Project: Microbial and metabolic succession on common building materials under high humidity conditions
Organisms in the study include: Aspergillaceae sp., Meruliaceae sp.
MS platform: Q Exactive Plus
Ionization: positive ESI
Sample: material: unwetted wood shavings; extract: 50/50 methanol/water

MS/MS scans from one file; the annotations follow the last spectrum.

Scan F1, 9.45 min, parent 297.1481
Strong (>25%): 107.049 [C7H7O+], 149.060 [C9H9O2+], 123.044 [C7H7O2+], 163.075 [C10H11O2+], 133.065 [C9H9O+], 187.111
Medium (5-25%): 160.084, 203.107 [C13H15O2+], 159.080 [C11H11O+], 147.080 [C10H11O+], 145.065 [C10H9O+], 177.091 [C11H13O2+], 161.096 [C11H13O+], 131.049 [C9H7O+], 121.065 [C8H9O+], 149.023, 137.059 [C8H9O2+], 297.148 [C19H21O3+ (precursor)]
Weak (<5%): 108.052, 150.063, 134.068, 147.044 [C9H7O2+]
Scan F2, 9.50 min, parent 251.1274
Strong (>25%): 135.044 [C8H7O2+]
Medium (5-25%): 151.075 [C9H11O2+], 149.023 [C8H5O3+], 83.049 [C5H7O+], 233.117 [C14H17O3+], 120.057, 187.112 [C13H15O+], 147.080 [C10H11O+], 185.096 [C13H13O+], 137.060 [C8H9O2+], 121.064 [C8H9O+], 162.099
Weak (<5%): 107.049 [C7H7O+], 59.049 [C3H7O+], 79.054, 161.096, 136.047, 251.128 [C14H19O4+ (precursor)], 163.075, 215.106, 97.065, 125.059
Scan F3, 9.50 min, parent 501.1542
Strong (>25%): 107.049 [C7H7O+], 297.076 [C17H13O5+], 279.065 [C17H11O4+]
Medium (5-25%): 123.044 [C7H7O2+], 227.069 [C14H11O3+], 295.060 [C17H11O5+], 215.069 [C13H11O3+], 293.080 [C18H13O4+], 309.076 [C18H13O5+], 281.081 [C17H13O4+], 311.093 [C18H15O5+], 335.090 [C20H15O5+], 321.076 [C19H13O5+], 243.066 [C14H11O4+], 213.055 [C13H9O3+], 133.065 [C9H9O+]
Weak (<5%): 317.083, 173.061, 295.094, 267.066, 207.065, 268.073
Scan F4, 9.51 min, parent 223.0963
Strong (>25%): 149.023 [C8H5O3+], 107.049 [C7H7O+], 191.070 [C11H11O3+], 145.065 [C10H9O+]
Medium (5-25%): 163.075 [C10H11O2+], 131.049 [C9H7O+], 135.080 [C9H11O+], 181.049 [C9H9O4+], 117.070 [C9H9+], 113.963, 141.958, 177.054 [C10H9O3+], 173.059 [C11H9O2+], 167.070 [C9H11O3+], 195.101 [C11H15O3+], 133.065 [C9H9O+], 150.030, 159.044 [C10H7O2+], 103.054 [C8H7+]
Weak (<5%): 137.964, 97.969, 133.028
Scan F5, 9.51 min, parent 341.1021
Strong (>25%): 341.100 [C19H17O6+ (precursor)]
Medium (5-25%): 298.083 [C17H14O5+•], 107.049 [C7H7O+], 137.060 [C8H9O2+], 323.091 [C19H15O5+], 295.097 [C18H15O4+]
Weak (<5%): 217.086 [C13H13O3+], 75.026, 133.064 [C9H9O+], 269.079, 189.055 [C11H9O3+], 283.060 [C16H11O5+], 301.140, 190.000, 88.126, 84.108, 99.080, 82.958, 106.037
Scan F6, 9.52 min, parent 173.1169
Strong (>25%): 109.101 [C8H13+], 67.054 [C5H7+]
Medium (5-25%): 132.003, 119.085 [C9H11+], 110.104, 81.070 [C6H9+], 155.107 [C9H15O2+], 95.085 [C7H11+]
Weak (<5%): 91.054 [C7H7+], 83.085 [C6H11+], 137.096 [C9H13O+], 68.058, 111.080, 59.049, 85.065, 71.049, 145.064, 55.054, 93.070, 104.008, 155.070, 111.044
Scan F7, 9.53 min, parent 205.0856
Strong (>25%): 165.054 [C9H9O3+], 173.059 [C11H9O2+], 205.086 [C12H13O3+ (precursor)], 149.023 [C8H5O3+], 145.064 [C10H9O+], 137.060 [C8H9O2+]
Medium (5-25%): 117.070 [C9H9+], 131.049 [C9H7O+], 85.028 [C4H5O2+], 159.080 [C11H11O+], 163.075 [C10H11O2+], 177.091 [C11H13O2+], 107.049 [C7H7O+], 187.076 [C12H11O2+], 87.044 [C4H7O2+], 171.102, 190.063, 109.064 [C7H9O+]
Weak (<5%): 57.070 [C4H9+], 174.063, 187.112, 150.027
Scan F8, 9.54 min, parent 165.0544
Strong (>25%): 165.054 [C9H9O3+ (precursor)], 137.059 [C8H9O2+], 109.065 [C7H9O+]
Medium (5-25%): 138.063
Weak (<5%): 73.065, 94.041, 110.068, 59.049, 124.956, 142.967, 147.044
Scan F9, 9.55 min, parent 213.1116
Strong (>25%): 149.096 [C10H13O+], 121.101 [C9H13+], 195.102 [C11H15O3+], 131.085 [C10H11+], 93.070 [C7H9+], 213.112 [C11H17O4+ (precursor)]
Medium (5-25%): 81.070 [C6H9+], 107.085 [C8H11+], 99.044 [C5H7O2+], 81.033 [C5H5O+], 195.138, 109.101 [C8H13+], 79.054 [C6H7+], 89.059 [C4H9O2+], 135.116 [C10H15+], 95.085 [C7H11+], 154.967, 113.059 [C6H9O2+], 149.132, 67.054 [C5H7+], 71.049 [C4H7O+], 91.054 [C7H7+]
Scan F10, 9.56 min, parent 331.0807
Strong (>25%): 107.049 [C7H7O+]
Medium (5-25%): 147.080 [C10H11O+], 133.065 [C9H9O+], 121.028 [C7H5O2+], 331.080 [C17H15O7+ (precursor)], 271.060 [C15H11O5+], 181.049 [C9H9O4+], 159.080 [C11H11O+], 173.096, 149.060 [C9H9O2+], 123.044 [C7H7O2+], 91.054 [C7H7+], 299.055 [C16H11O6+], 145.065 [C10H9O+]
Weak (<5%): 215.070 [C13H11O3+], 316.057, 157.065, 149.023, 153.055, 161.096, 189.091, 185.096
Scan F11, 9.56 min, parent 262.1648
Strong (>25%): 191.106 [C12H15O2+], 209.117 [C12H17O3+], 181.122 [C11H17O2+], 163.111 [C11H15O+]
Medium (5-25%): 227.127 [C12H19O4+], 111.044 [C6H7O2+], 173.096 [C12H13O+], 109.101 [C8H13+], 192.109, 145.101 [C11H13+], 153.127 [C10H17O+], 135.116 [C10H15+], 147.116 [C11H15+], 67.054 [C5H7+], 121.101 [C9H13+], 107.049 [C7H7O+], 147.044, 83.049 [C5H7O+]
Weak (<5%): 164.115, 97.028 [C5H5O2+], 210.120, 182.126
Scan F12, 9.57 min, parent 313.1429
Strong (>25%): 107.049 [C7H7O+], 91.054 [C7H7+], 149.023 [C8H5O3+]
Medium (5-25%): 147.080 [C10H11O+], 133.065 [C9H9O+], 121.028 [C7H5O2+], 149.059 [C9H9O2+], 159.080 [C11H11O+], 173.096 [C12H13O+], 145.064 [C10H9O+], 123.044 [C7H7O2+]
Weak (<5%): 108.052, 157.065 [C11H9O+], 189.091 [C12H13O2+], 161.096, 92.057, 183.081, 121.065, 201.091, 175.075, 277.122, 131.049
Scan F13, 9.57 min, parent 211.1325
Strong (>25%): 81.033 [C5H5O+], 149.060 [C9H9O2+], 95.049 [C6H7O+], 83.085 [C6H11+], 193.122 [C12H17O2+], 175.112 [C12H15O+], 157.101 [C12H13+], 83.049 [C5H7O+], 105.033 [C7H5O+]
Medium (5-25%): 147.117 [C11H15+], 119.085 [C9H11+], 91.054 [C7H7+], 81.070 [C6H9+], 105.070 [C8H9+], 133.101 [C10H13+], 79.054 [C6H7+], 131.085 [C10H11+], 67.054 [C5H7+], 129.070 [C10H9+], 93.070 [C7H9+], 211.132 [C12H19O3+ (precursor)], 121.101 [C9H13+]
Scan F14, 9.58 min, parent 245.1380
Strong (>25%): 163.111 [C11H15O+], 181.122 [C11H17O2+], 166.028, 191.106 [C12H15O2+], 193.122, 81.033 [C5H5O+], 180.025, 211.133, 111.044 [C6H7O2+], 83.085 [C6H11+], 171.020, 157.023, 135.117 [C10H15+], 175.112, 95.049 [C6H7O+], 147.117 [C11H15+], 173.096 [C12H13O+], 189.031, 209.117 [C12H17O3+], 153.127 [C10H17O+], 157.101, 145.101 [C11H13+]
Scan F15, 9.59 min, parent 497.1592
Strong (>25%): 107.049 [C7H7O+], 255.101 [C16H15O3+], 137.060 [C8H9O2+], 131.049 [C9H7O+]
Medium (5-25%): 123.044 [C7H7O2+], 161.060 [C10H9O2+], 373.104
Weak (<5%): 317.892, 279.065 [C17H11O4+], 163.076 [C10H11O2+], 270.239, 292.999, 162.933
Scan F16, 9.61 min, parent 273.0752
Strong (>25%): 139.039 [C7H7O3+], 163.039 [C9H7O3+], 273.075 [C15H13O5+ (precursor)], 111.044 [C6H7O2+], 135.044 [C8H7O2+], 137.023 [C7H5O3+], 123.044 [C7H7O2+], 199.075 [C13H11O2+]
Medium (5-25%): 137.060 [C8H9O2+], 107.049 [C7H7O+], 227.070 [C14H11O3+], 245.080 [C14H13O4+], 93.033 [C6H5O+], 147.044 [C9H7O2+], 255.065 [C15H11O4+], 153.018 [C7H5O4+]
Weak (<5%): 65.039, 164.042, 140.042, 138.063, 163.148, 138.026
Scan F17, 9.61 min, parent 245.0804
Strong (>25%): 135.044 [C8H7O2+], 245.080 [C14H13O4+ (precursor)], 107.049 [C7H7O+], 199.075 [C13H11O2+]
Medium (5-25%): 227.070 [C14H11O3+], 136.052 [C8H8O2+•], 111.044 [C6H7O2+], 181.065 [C13H9O+], 123.044 [C7H7O2+], 180.025, 166.028, 191.107, 163.112, 209.059 [C14H9O2+], 211.133, 171.020, 181.122, 81.033, 198.063, 157.023, 161.060 [C10H9O2+], 137.060 [C8H9O2+]
Scan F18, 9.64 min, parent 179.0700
Strong (>25%): 147.044 [C9H7O2+ coumaroyl acylium], 179.070 [C10H11O3+ (precursor)], 161.059 [C10H9O2+], 119.049 [C8H7O+]
Medium (5-25%): 133.065 [C9H9O+], 55.018 [C3H3O+], 105.070 [C8H9+], 56.965, 148.047, 118.031, 91.054 [C7H7+ benzyl/tropylium], 162.063
Weak (<5%): 150.027, 75.026, 89.059, 161.096, 134.068, 119.085, 123.044 [C7H7O2+ (*c1ccc(O)c(OC)c1)], 137.964, 95.049 [C6H7O+], 97.991
Scan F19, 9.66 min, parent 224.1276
Strong (>25%): 107.049 [C7H7O+], 149.023
Medium (5-25%): 133.065 [C9H9O+], 189.091 [C12H13O2+], 197.059, 141.959, 113.963, 150.026, 73.065 [C4H9O+], 171.080 [C12H11O+], 145.064 [C10H9O+], 161.096 [C11H13O+]
Weak (<5%): 97.969, 108.052, 177.054, 181.003, 137.964, 113.059, 121.064, 207.102, 147.080, 134.068
Scan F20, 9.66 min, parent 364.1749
Strong (>25%): 123.044 [C7H7O2+], 107.049 [C7H7O+], 147.044 [C9H7O2+], 95.049 [C6H7O+]
Weak (<5%): 95.085 [C7H11+], 108.052, 124.047, 145.065, 275.200, 81.070, 133.065, 121.065, 67.054, 93.070, 161.059, 149.095, 148.047, 134.068, 147.117, 205.086, 134.928, 137.094
Scan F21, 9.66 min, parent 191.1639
Strong (>25%): 59.049 [C3H7O+]
Medium (5-25%): 57.070 [C4H9+], 73.065 [C4H9O+], 149.023, 101.060 [C5H9O2+], 109.101 [C8H13+], 133.101, 150.026, 155.106, 105.963, 121.065, 173.095
Weak (<5%): 149.931, 67.054 [C5H7+], 107.049, 163.075, 145.101, 108.904, 163.111, 133.065, 110.104, 119.049
Scan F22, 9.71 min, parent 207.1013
Strong (>25%): 107.049 [C7H7O+]
Medium (5-25%): 73.065 [C4H9O+], 84.960, 147.080 [C10H11O+], 59.049 [C3H7O+], 125.986, 161.096 [C11H13O+], 108.052
Weak (<5%): 171.081 [C12H11O+], 71.049, 189.128, 101.060, 145.065, 147.044, 113.059, 148.084, 121.065
Scan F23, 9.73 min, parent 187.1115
Strong (>25%): 187.111 [C13H15O+ (precursor)], 145.065 [C10H9O+]
Medium (5-25%): 159.080 [C11H11O+], 133.065 [C9H9O+], 107.049 [C7H7O+], 57.070 [C4H9+]
Weak (<5%): 159.116 [C12H15+], 71.086 [C5H11+], 146.071, 117.070 [C9H9+], 169.158, 121.065, 131.049, 69.045, 81.069, 109.101, 85.101, 105.070, 93.070, 67.054, 169.100, 185.096
Scan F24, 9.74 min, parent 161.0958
Strong (>25%): 161.096 [C11H13O+ (precursor)]
Medium (5-25%): 133.065 [C9H9O+], 107.049 [C7H7O+], 118.032
Weak (<5%): 75.026, 133.101 [C10H13+], 105.070 [C8H9+], 146.072 [C10H10O+•], 92.052, 159.080, 143.085 [C11H11+], 132.057, 117.070 [C9H9+], 91.054 [C7H7+], 101.059, 136.042, 121.065 [C8H9O+], 132.069, 134.068
Scan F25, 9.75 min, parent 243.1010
Strong (>25%): 133.065 [C9H9O+], 243.102 [C15H15O3+ (precursor)], 197.060 [C13H9O2+], 215.070 [C13H11O3+], 149.060 [C9H9O2+], 121.065 [C8H9O+]
Medium (5-25%): 105.070 [C8H9+], 225.054, 119.049 [C8H7O+], 107.049 [C7H7O+], 123.044 [C7H7O2+], 147.080 [C10H11O+], 135.044 [C8H7O2+], 169.064 [C12H9O+], 211.074 [C14H11O2+], 159.080 [C11H11O+], 91.054 [C7H7+], 145.065 [C10H9O+], 225.091 [C15H13O2+], 137.060 [C8H9O2+], 173.060 [C11H9O2+], 97.028 [C5H5O2+]

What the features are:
F1 (297.1481): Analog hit: Knemolic acid C | O=C(O)c1c(O)cccc1CCCCCCc1ccccc1 | [M+H-H2O]+ | delta +15.9949 | +O. Ion formula C19H21O3+. The link is tentative.
F2 (251.1274): Ion C14H19O4+, likely [M+H]+ of C14H18O4; structure open. Estimated probability 0.97.
F3 (501.1542): Ion C29H25O8+, likely [M+H]+ of C29H24O8; structure open.
F4 (223.0963): Composition C12H15O4+; not identified further. Estimated probability 1.00.
F5 (341.1021): Composition C19H17O6+; not identified further. Estimated probability 0.98.
F6 (173.1169): Ion C9H17O3+, likely [M+H]+ of C9H16O3; structure open.
F7 (205.0856): Composition C12H13O3+; not identified further.
F8 (165.0544): Composition C9H9O3+; not identified further. Estimated probability 1.00. Possibly an in-source product of F7.
F9 (213.1116): Composition C11H17O4+; not identified further. Estimated probability 1.00.
F10 (331.0807): Ion formula probably C17H15O7+.
F11 (262.1648): Ion C12H24NO5+, likely [M+NH4]+ of C12H20O5; structure open.
Possible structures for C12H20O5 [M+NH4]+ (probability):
4-Oxododecanedioic acid, O=C(O)CCCCCCCC(=O)CCC(=O)O: 0.30
6-Oxododecanedioic acid, O=C(O)CCCCCC(=O)CCCCC(=O)O: 0.04
not listed: 0.66
F12 (313.1429): Ion C19H21O4+, likely [M+H]+ of C19H20O4; structure open.
F13 (211.1325): Composition C12H19O3+; not identified further. Estimated probability 1.00.
F14 (245.1380): Ion C12H21O5+, likely [M+H]+ of C12H20O5; structure open.
Possible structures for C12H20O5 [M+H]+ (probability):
4-Oxododecanedioic acid, O=C(O)CCCCCCCC(=O)CCC(=O)O: 0.19
not listed: 0.81
F15 (497.1592): Composition C30H25O7+; not identified further. This ion alone may not settle the call.
F16 (273.0752): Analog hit: Dihydrodaidzein | O=C1c2ccc(O)cc2OCC1c1ccc(O)cc1 | [M+H]+ | delta +15.9949 | +O. That gives C15H12O5 ([M+H]+). Most simply an extra oxygen (hydroxylated or oxidized form), position undetermined. The scaffold is a hypothesis.
F17 (245.0804): [M+H]+ of C14H12O4. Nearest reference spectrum piceatannol, c1(O)cc(O)cc(C=Cc2ccc(O)c(O)c2)c1; the fit is partial, so an isomer is as likely. Compound class: Phenylpropanoids and polyketides / Stilbenes.
F18 (179.0700): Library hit: Coniferyl aldehyde; C10H10O3; [M+H]+; COc1cc(C=CC=O)ccc1O. Belongs to Benzenoids / Phenols.
F19 (224.1276): Composition C12H18NO3+; not identified further. Estimated probability 0.97.
F20 (364.1749): Ion C19H26NO6+, likely [M+NH4]+ of C19H22O6; structure open.
F21 (191.1639): Ion C10H23O3+, likely [M+H]+ of C10H22O3; structure open. Likely class: Organooxygen compounds.
Possible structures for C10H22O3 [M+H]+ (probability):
1-(1-butoxypropan-2-yloxy)propan-2-ol, CCCCOCC(C)OCC(C)O: 0.17
3-(3-butoxypropoxy)propan-1-ol, CCCCOCCCOCCCO (in silico): 0.03
not listed: 0.80
F22 (207.1013): Composition C12H15O3+; not identified further.
F23 (187.1115): Composition C13H15O+; not identified further. Estimated probability 0.99.
F24 (161.0958): Composition C11H13O+; not identified further.
F25 (243.1010): Composition C15H15O3+; not identified further. Estimated probability 1.00.
